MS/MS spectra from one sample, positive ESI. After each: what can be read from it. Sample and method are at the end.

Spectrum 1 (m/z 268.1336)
m/z 89.9650 (25), m/z 120.0812 (271) <C8H10N+ (C9H8O2 lost)>, m/z 130.0655 (394) <C9H8N+ (C8H10O2 lost)>, m/z 176.0713 (53) <C10H10NO2+ (C7H8 lost)>, m/z 205.1019 (70) <C16H13+ (CH5NO2 lost)>, m/z 207.7976 (30), m/z 222.1282 (999) <C16H16N+ (CH2O2 lost)>, m/z 223.1314 (56), m/z 240.1388 (62) <C16H18NO+ (CO lost)>, m/z 257.3221 (20)
-> Tentative composition C17H18NO2+. Retention 16.2 min.

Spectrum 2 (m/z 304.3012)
m/z 75.8881 (33), m/z 97.9644 (38), m/z 104.1129 (33), m/z 105.8697 (33), m/z 111.1090 (36), m/z 113.9820 (39), m/z 145.1400 (42), m/z 152.8864 (35), m/z 154.9902 (37), m/z 159.1406 (42), m/z 159.1678 (47), m/z 164.1695 (33), m/z 168.1841 (33), m/z 181.1984 (38), m/z 207.8216 (61), m/z 212.2372 (999) <C14H30N+ (C7H8 lost)>, m/z 213.2401 (137), m/z 230.9446 (40), m/z 241.2032 (36), m/z 257.2287 (43), m/z 257.2997 (64), m/z 268.8973 (38), m/z 284.0654 (165)
-> The ion is C21H38N+. Retention 21.4 min.

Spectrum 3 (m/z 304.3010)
m/z 75.1090 (68), m/z 89.9650 (91), m/z 105.0006 (63), m/z 143.8754 (83), m/z 170.0846 (56), m/z 189.2093 (67), m/z 199.1693 (82), m/z 207.8130 (100), m/z 212.2372 (999) <C14H30N+ (C7H8 lost)>, m/z 213.2417 (114), m/z 216.0314 (63), m/z 218.1563 (65), m/z 226.8641 (61), m/z 257.3084 (75), m/z 265.7857 (53), m/z 274.2966 (68), m/z 284.0658 (200)
-> The ion is C21H38N+. Likely class: Benzene and substituted derivatives. Retention 21.5 min.

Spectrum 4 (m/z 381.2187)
m/z 188.1432 (434) <C13H18N+ (C10H11NO3 lost)>, m/z 189.1468 (56), m/z 222.1274 (38), m/z 268.1328 (999) <C17H18NO2+ (C6H11NO lost)>, m/z 269.1363 (180), m/z 284.0659 (38), m/z 329.7351 (21), m/z 335.2106 (34)
-> C23H29N2O3+; most likely C23H28N2O3 as [M+H]+. No structure assigned. Likely class: Carboxylic acids and derivatives. Retention 18.3 min.

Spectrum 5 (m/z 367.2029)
m/z 130.0654 (25), m/z 157.1015 (24), m/z 174.1281 (563) <C12H16N+ (C10H11NO3 lost)>, m/z 175.1315 (76), m/z 222.1281 (46) <C16H16N+ (C6H11NO3 lost)>, m/z 268.1336 (999) <C17H18NO2+ (C5H9NO lost)>, m/z 269.1372 (110), m/z 284.0670 (33), m/z 321.1965 (69) <C21H25N2O+ (CH2O2 lost)>
-> C22H27N2O3+; most likely C22H26N2O3 as [M+H]+. No structure assigned. Likely class: Carboxylic acids and derivatives. Retention 16.2 min.
Possible structures for C22H26N2O3 [M+H]+ (probability): 11% O=C(O)C(Cc1ccccc1)NC(Cc1ccccc1)C(=O)N1CCCC1 (in silico); 5% CC(C)C(N)C(=O)N1Cc2ccccc2CC1C(=O)OCc1ccccc1; 84% not listed

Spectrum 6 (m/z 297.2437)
m/z 95.0859 (64) <C7H11+>, m/z 121.1015 (53) <C9H13+ (C9H20O3 lost)>, m/z 133.1016 (46) <C10H13+ (C8H20O3 lost)>, m/z 135.1172 (38), m/z 145.1016 (33), m/z 147.1171 (148) <C11H15+ (C7H18O3 lost)>, m/z 149.1328 (146) <C11H17+ (C7H16O3 lost)>, m/z 151.1120 (37), m/z 159.1171 (30), m/z 161.1327 (47) <C12H17+ (C6H16O3 lost)>, m/z 163.1119 (41) <C11H15O+ (C7H18O2 lost)>, m/z 163.1483 (250) <C12H19+ (C6H14O3 lost)>, m/z 165.1276 (244) <C11H17O+ (C7H16O2 lost)>, m/z 167.1431 (76) <C11H19O+ (C7H14O2 lost)>, m/z 173.1327 (84), m/z 179.1434 (38), m/z 181.1588 (146) <C12H21O+ (C6H12O2 lost)>, m/z 187.1485 (47), m/z 191.1436 (37), m/z 195.1383 (32), m/z 203.0593 (91), m/z 209.1539 (53) <C13H21O2+ (C5H12O lost)>, m/z 223.1697 (48) <C14H23O2+ (C4H10O lost)>, m/z 233.2266 (106) <C17H29+ (CH2O2 + H2O lost)>, m/z 243.2110 (493) <C18H27+ (3 H2O lost)>, m/z 251.2368 (44) <C17H31O+ (CH2O2 lost)>, m/z 261.2214 (999) <C18H29O+ (2 H2O lost)>, m/z 284.0660 (41)
-> The ion is C18H33O3+. Retention 19.1 min.

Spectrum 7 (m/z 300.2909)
m/z 71.0563 (35), m/z 71.9155 (33), m/z 79.9779 (35), m/z 80.1078 (37), m/z 88.9798 (34), m/z 91.0467 (40), m/z 93.1218 (40), m/z 121.1013 (84) <C9H13+ (C9H25NO2 lost)>, m/z 128.9933 (33), m/z 135.1170 (58) <C10H15+ (C8H23NO2 lost)>, m/z 138.1713 (37), m/z 145.0203 (35), m/z 149.1318 (52), m/z 159.9061 (38), m/z 172.1351 (37), m/z 207.8221 (57), m/z 211.2052 (105) <C14H27O+ (C4H11NO lost)>, m/z 215.2563 (39), m/z 236.9938 (34), m/z 245.1131 (35), m/z 252.2681 (976) <C17H34N+ (CH4O2 lost)>, m/z 264.2681 (999) <C18H34N+ (2 H2O lost)>, m/z 265.2520 (225), m/z 271.0782 (40), m/z 272.3377 (36), m/z 284.0650 (143)
-> C18H38NO2+; most likely C18H37NO2 as [M+H]+. No structure assigned. Retention 20.6 min.

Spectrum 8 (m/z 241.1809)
m/z 93.0700 (26), m/z 107.0856 (53) <C8H11+ (C6H14O3 lost)>, m/z 109.1014 (20), m/z 113.0598 (21), m/z 121.1013 (47) <C9H13+ (C5H12O3 lost)>, m/z 125.0598 (176) <C7H9O2+ (C7H16O lost)>, m/z 135.0805 (67), m/z 147.1167 (23), m/z 149.0960 (80), m/z 153.0910 (90) <C9H13O2+ (C5H12O lost)>, m/z 161.1324 (68) <C12H17+ (C2H8O3 lost)>, m/z 163.1121 (25), m/z 163.1481 (480) <C12H19+ (C2H6O3 lost)>, m/z 167.1068 (159) <C10H15O2+ (C4H10O lost)>, m/z 177.1638 (70) <C13H21+ (CH2O2 + H2O lost)>, m/z 181.1223 (55) <C11H17O2+ (C3H8O lost)>, m/z 187.1481 (188) <C14H19+ (3 H2O lost)>, m/z 195.1743 (246) <C13H23O+ (CH2O2 lost)>, m/z 205.1586 (999) <C14H21O+ (2 H2O lost)>, m/z 207.8212 (24)
-> The ion is C14H25O3+. Retention 22.0 min.

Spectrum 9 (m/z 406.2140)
m/z 174.1281 (146) <C12H16N+>, m/z 207.8069 (22), m/z 213.1389 (96) <C14H17N2+ (C10H11NO3 lost)>, m/z 241.1326 (24), m/z 275.1394 (999) <C15H19N2O3+ (C9H9N lost)>, m/z 276.1431 (142), m/z 284.0667 (77), m/z 290.1180 (169) <C19H16NO2+ (C5H12N2O lost)>, m/z 291.1223 (27), m/z 307.1444 (275) <C19H19N2O2+ (C5H9NO lost)>, m/z 308.1479 (58), m/z 360.2071 (27), m/z 389.7588 (50)
-> C24H28N3O3+; most likely C24H27N3O3 as [M+H]+. No structure assigned. Retention 14.8 min.
Possible structures for C24H27N3O3 [M+H]+ (probability): 16% CC(C)C(NC(=O)C1Cc2c([nH]c3ccccc23)C(Cc2ccccc2)N1)C(=O)O (in silico); 3% CC(C)C1NC(C(=O)NC(Cc2ccccc2)C(=O)O)Cc2c1[nH]c1ccccc21 (in silico); 81% not listed

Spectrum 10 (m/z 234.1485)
m/z 86.0965 (57) <C5H12N+ (C9H8O2 lost)>, m/z 97.9421 (23), m/z 120.0807 (79) <C8H10N+ (C6H10O2 lost)>, m/z 130.8791 (24), m/z 134.8244 (24), m/z 145.0845 (26), m/z 162.2132 (23), m/z 168.1422 (25), m/z 176.9944 (26), m/z 188.1432 (999) <C13H18N+ (CH2O2 lost)>, m/z 188.8525 (25), m/z 189.1460 (73), m/z 206.1539 (110) <C13H20NO+ (CO lost)>, m/z 207.8111 (49)
-> The ion is C14H20NO2+. Retention 19.5 min.

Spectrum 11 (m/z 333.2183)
m/z 89.9643 (24), m/z 174.1278 (213) <C12H16N+ (C7H13NO3 lost)>, m/z 175.1320 (35), m/z 188.1434 (134) <C13H18N+ (C6H11NO3 lost)>, m/z 220.1333 (852) <C13H18NO2+ (C6H11NO lost)>, m/z 234.1489 (999) <C14H20NO2+ (C5H9NO lost)>, m/z 235.1530 (23), m/z 284.0659 (72), m/z 287.2115 (103) <C18H27N2O+ (CH2O2 lost)>, m/z 329.7679 (29)
-> C19H29N2O3+; most likely C19H28N2O3 as [M+H]+. No structure assigned. Likely class: Carboxylic acids and derivatives. Retention 17.7 min.

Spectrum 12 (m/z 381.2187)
m/z 188.1434 (408) <C13H18N+ (C10H11NO3 lost)>, m/z 189.1470 (52), m/z 222.1277 (30), m/z 268.1331 (999) <C17H18NO2+ (C6H11NO lost)>, m/z 269.1366 (161), m/z 284.0653 (38), m/z 335.2108 (37)
-> C23H29N2O3+; most likely C23H28N2O3 as [M+H]+. No structure assigned. Likely class: Carboxylic acids and derivatives. Retention 17.6 min.

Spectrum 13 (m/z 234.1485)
m/z 84.1098 (23), m/z 86.0964 (89) <C5H12N+ (C9H8O2 lost)>, m/z 113.8384 (22), m/z 120.0806 (29), m/z 126.9084 (21), m/z 188.1431 (999) <C13H18N+ (CH2O2 lost)>, m/z 189.1465 (56), m/z 206.1536 (228) <C13H20NO+ (CO lost)>, m/z 207.8121 (22), m/z 210.0608 (20)
-> The ion is C14H20NO2+. Retention 19.4 min.

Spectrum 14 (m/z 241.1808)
m/z 76.8795 (27), m/z 89.9663 (31), m/z 95.0859 (31), m/z 107.0856 (62) <C8H11+ (C6H14O3 lost)>, m/z 121.1018 (50) <C9H13+ (C5H12O3 lost)>, m/z 125.0597 (197) <C7H9O2+ (C7H16O lost)>, m/z 135.0809 (31), m/z 145.1010 (34), m/z 149.0959 (71), m/z 153.0910 (82) <C9H13O2+ (C5H12O lost)>, m/z 161.1323 (59) <C12H17+ (C2H8O3 lost)>, m/z 163.1481 (457) <C12H19+ (C2H6O3 lost)>, m/z 167.1065 (156) <C10H15O2+ (C4H10O lost)>, m/z 177.1636 (76) <C13H21+ (CH2O2 + H2O lost)>, m/z 181.1225 (40) <C11H17O2+ (C3H8O lost)>, m/z 187.1481 (169) <C14H19+ (3 H2O lost)>, m/z 195.1742 (221) <C13H23O+ (CH2O2 lost)>, m/z 204.9618 (22), m/z 205.1585 (999) <C14H21O+ (2 H2O lost)>, m/z 207.8238 (39)
-> The ion is C14H25O3+. Retention 22.0 min.

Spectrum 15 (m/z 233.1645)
m/z 86.0966 (125) <C5H12N+ (C9H9NO lost)>, m/z 89.9659 (24), m/z 120.0808 (644) <C8H10N+ (C6H11NO lost)>, m/z 188.1432 (999) <C13H18N+ (CH3NO lost)>, m/z 189.1475 (32), m/z 207.8042 (32)
-> The ion is C14H21N2O+. Likely class: Carboxylic acids and derivatives. Retention 10.8 min.

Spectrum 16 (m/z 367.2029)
m/z 130.0654 (25), m/z 157.1019 (27), m/z 174.1282 (567) <C12H16N+ (C10H11NO3 lost)>, m/z 175.1315 (59), m/z 222.1284 (55) <C16H16N+ (C6H11NO3 lost)>, m/z 268.1336 (999) <C17H18NO2+ (C5H9NO lost)>, m/z 269.1370 (164), m/z 284.0661 (34), m/z 321.1963 (53) <C21H25N2O+ (CH2O2 lost)>
-> C22H27N2O3+; most likely C22H26N2O3 as [M+H]+. No structure assigned. Likely class: Carboxylic acids and derivatives. Retention 16.3 min.
Possible structures for C22H26N2O3 [M+H]+ (probability): 11% O=C(O)C(Cc1ccccc1)NC(Cc1ccccc1)C(=O)N1CCCC1 (in silico); 5% CC(C)C(N)C(=O)N1Cc2ccccc2CC1C(=O)OCc1ccccc1; 84% not listed

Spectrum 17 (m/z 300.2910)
m/z 88.8822 (44), m/z 89.9688 (56), m/z 99.9902 (42), m/z 100.0670 (38), m/z 109.1010 (70) <C8H13+ (C10H25NO2 lost)>, m/z 121.1012 (60) <C9H13+ (C9H25NO2 lost)>, m/z 135.1166 (67) <C10H15+ (C8H23NO2 lost)>, m/z 183.0965 (41), m/z 185.8468 (39), m/z 207.8252 (59), m/z 211.2054 (120) <C14H27O+ (C4H11NO lost)>, m/z 242.7453 (45), m/z 246.2088 (42), m/z 247.2415 (63), m/z 250.0054 (52), m/z 252.2681 (999) <C17H34N+ (CH4O2 lost)>, m/z 253.2716 (135), m/z 257.2267 (49), m/z 258.9932 (47), m/z 264.2682 (979) <C18H34N+ (2 H2O lost)>, m/z 265.2522 (184) <C18H33O+ (H2O + NH3 lost)>, m/z 265.2714 (180), m/z 284.0658 (180)
-> C18H38NO2+; most likely C18H37NO2 as [M+H]+. No structure assigned. Retention 20.7 min.

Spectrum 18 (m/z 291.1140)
m/z 83.9524 (53), m/z 110.0229 (50), m/z 118.8334 (66), m/z 127.9641 (62), m/z 130.0653 (741) <C9H8N+ (C9H7NO2 lost)>, m/z 168.9413 (51), m/z 174.0548 (391) <C10H8NO2+ (C8H7N lost)>, m/z 192.0997 (51), m/z 207.8032 (72), m/z 221.7550 (51), m/z 245.1073 (202) <C17H13N2+ (CH2O2 lost)>, m/z 247.1230 (999) <C17H15N2+ (CO2 lost)>, m/z 255.0916 (232) <C18H11N2+ (2 H2O lost)>, m/z 256.0988 (109), m/z 257.7932 (67), m/z 273.1018 (98) <C18H13N2O+ (H2O lost)>, m/z 284.0654 (233), m/z 287.0797 (95)
-> C18H15N2O2+; most likely C18H14N2O2 as [M+H]+. No structure assigned. Retention 15.1 min.

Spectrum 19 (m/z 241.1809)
m/z 93.0701 (29), m/z 107.0857 (60) <C8H11+ (C6H14O3 lost)>, m/z 109.1014 (21), m/z 121.1012 (40) <C9H13+ (C5H12O3 lost)>, m/z 125.0598 (194) <C7H9O2+ (C7H16O lost)>, m/z 135.0808 (56), m/z 145.1013 (33), m/z 149.0960 (67), m/z 153.0911 (106) <C9H13O2+ (C5H12O lost)>, m/z 161.1327 (71) <C12H17+ (C2H8O3 lost)>, m/z 163.1115 (34), m/z 163.1481 (442) <C12H19+ (C2H6O3 lost)>, m/z 164.1515 (43), m/z 165.1276 (24), m/z 167.1066 (188) <C10H15O2+ (C4H10O lost)>, m/z 177.1639 (81) <C13H21+ (CH2O2 + H2O lost)>, m/z 181.1226 (62) <C11H17O2+ (C3H8O lost)>, m/z 187.1483 (178) <C14H19+ (3 H2O lost)>, m/z 188.1510 (24), m/z 195.1744 (265) <C13H23O+ (CH2O2 lost)>, m/z 196.1776 (20), m/z 205.1587 (999) <C14H21O+ (2 H2O lost)>, m/z 206.1619 (152)
-> The ion is C14H25O3+. Retention 22.0 min.

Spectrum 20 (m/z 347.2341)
m/z 188.1433 (173) <C13H18N+ (C7H13NO3 lost)>, m/z 189.1461 (25), m/z 234.1488 (999) <C14H20NO2+ (C6H11NO lost)>, m/z 235.1521 (162), m/z 284.0658 (40)
-> C20H31N2O3+; most likely C20H30N2O3 as [M+H]+. No structure assigned. Likely class: Carboxylic acids and derivatives. Retention 18.4 min.
Possible structures for C20H30N2O3 [M+H]+ (probability): 11% CC(C)CC(NC(Cc1ccccc1)C(=O)N1CCCCC1)C(=O)O (in silico); 89% not listed

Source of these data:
Source: Pseudonocardia
Run details: strain: KRD164
Study: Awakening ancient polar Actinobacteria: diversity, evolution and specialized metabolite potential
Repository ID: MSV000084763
